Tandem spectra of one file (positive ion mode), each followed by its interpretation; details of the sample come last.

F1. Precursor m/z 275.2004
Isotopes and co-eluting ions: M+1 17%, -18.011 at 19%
(81.0699,3.4) C6H9+; (91.0543,5.2) C7H7+;
(93.0698,2.9) C7H9+; (105.0699,6.9) C8H9+;
(117.0701,4.4) C9H9+; (119.0858,6.2) C9H11+;
(131.0856,9.2) C10H11+; (133.1013,5.5) C10H13+;
(143.0860,2.5) C11H11+; (145.1013,11.2) C11H13+;
(147.1170,8.1) C11H15+; (159.1167,6.9) C12H15+;
(161.1326,4.1) C12H17+; (169.1013,5.7);
(173.1322,3.2) C13H17+; (183.1172,4.2);
(187.1123,6.7) C13H15O+ (loss of C5H12O); (205.1231,3.9) C13H17O2+ (loss of C5H10);
(215.1799,11.0) C16H23+ (loss of C2H4O2); (239.1790,5.0) C18H23+ (loss of 2 H2O);
(257.1894,11.8) C18H25O+ (loss of H2O); (275.2005,100.0) precursor
-> The ion is C18H27O2+. (p = 1.00). RT 11.8 min. Collision energy 32.

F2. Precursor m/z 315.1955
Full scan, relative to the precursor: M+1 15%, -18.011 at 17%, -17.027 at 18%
(117.0698,11.3) C9H9+; (129.0703,8.1) C10H9+;
(131.0851,8.9) C10H11+; (133.0655,6.8) C9H9O+;
(155.0858,7.6) C12H11+; (157.1014,11.7) C12H13+;
(159.0802,24.2) C11H11O+; (169.1021,6.1) C13H13+;
(171.1176,9.4) C13H15+; (185.0965,6.3) C13H13O+;
(199.1118,12.5) C14H15O+; (211.1483,6.7) C16H19+;
(212.2009,8.4); (213.1267,7.8) C15H17O+;
(217.1209,11.7); (231.1386,8.1) C15H19O2+ (loss of C5H8O);
(239.1420,6.0); (257.1533,11.5) C17H21O2+ (loss of C3H6O);
(279.1734,11.9); (297.1854,37.2) C20H25O2+ (loss of H2O);
(301.0579,11.3); (315.1968,100.0) precursor
-> The ion is C20H27O3+. May be an in-source fragment. (p = 1.00). RT 11.9 min. Collision energy 32.

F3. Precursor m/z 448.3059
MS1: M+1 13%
(119.0719,4.7); (132.0804,2.4) C9H10N+;
(165.0776,4.5) C9H11NO2+•; (176.1433,3.5) C12H18N+;
(221.1396,3.7); (222.1490,5.8) C13H20NO2+;
(302.2126,7.4) C19H28NO2+; (348.2169,22.1) C20H30NO4+;
(402.3050,4.5); (430.2941,4.2) C26H40NO4+ (loss of H2O);
(448.3066,100.0) precursor
-> The ion is C26H42NO5+. (p = 0.97). RT 11.9 min. Collision energy 32.

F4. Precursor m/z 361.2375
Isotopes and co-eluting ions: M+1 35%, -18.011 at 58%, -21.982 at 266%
(80.9478,13.1); (91.0535,12.2) C7H7+;
(95.0857,14.3) C7H11+; (119.0850,16.5) C9H11+;
(125.1581,12.7); (131.0855,12.3) C10H11+;
(145.1012,15.0) C11H13+; (245.1524,16.9);
(301.2172,23.8) C20H29O2+ (loss of C2H4O2); (325.2157,44.5) C22H29O2+ (loss of 2 H2O);
(343.2263,100.0) C22H31O3+ (loss of H2O); (361.2404,38.6) precursor
-> The ion is C22H33O4+. (p = 0.99). RT 11.9 min. Collision energy 32.

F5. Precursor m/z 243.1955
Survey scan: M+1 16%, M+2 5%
(55.0548,16.8) C4H7+; (67.0544,30.6) C5H7+;
(69.0702,15.0) C5H9+; (81.0701,45.7) C6H9+;
(83.0855,41.0) C6H11+; (93.0702,13.5) C7H9+;
(95.0855,100.0) C7H11+; (97.1013,24.4) C7H13+;
(99.0805,9.5) C6H11O+; (107.0853,10.1) C8H11+;
(109.1014,68.3) C8H13+; (111.0803,9.4) C7H11O+;
(119.0857,18.9) C9H11+; (133.1017,23.6) C10H13+;
(147.1174,11.3) C11H15+ (loss of C3H12O3); (149.1328,11.1) C11H17+ (loss of C3H10O3);
(151.1482,12.6) C11H19+ (loss of C3H8O3); (175.1481,73.0) C13H19+ (loss of CH8O3);
(184.9130,13.0); (193.1588,38.0) C13H21O+ (loss of CH6O2);
(220.8839,11.3); (229.0763,41.0)
-> The ion is C14H27O3+. (p = 0.99). RT 11.9 min. Collision energy 32.

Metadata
Species: Homo sapiens
Mass spectrometer: Thermo Q Exactive HF-X Orbitrap
Birth outcome: Live birth
Clinical group: normal semen quality
Material: seminal plasma
Sample metadata: chromatography: Reversed phase; Acquity UPLC HSS T3 C18 (100 x 2.1mm, 1.8um); seminal quality: NSQ
Dataset: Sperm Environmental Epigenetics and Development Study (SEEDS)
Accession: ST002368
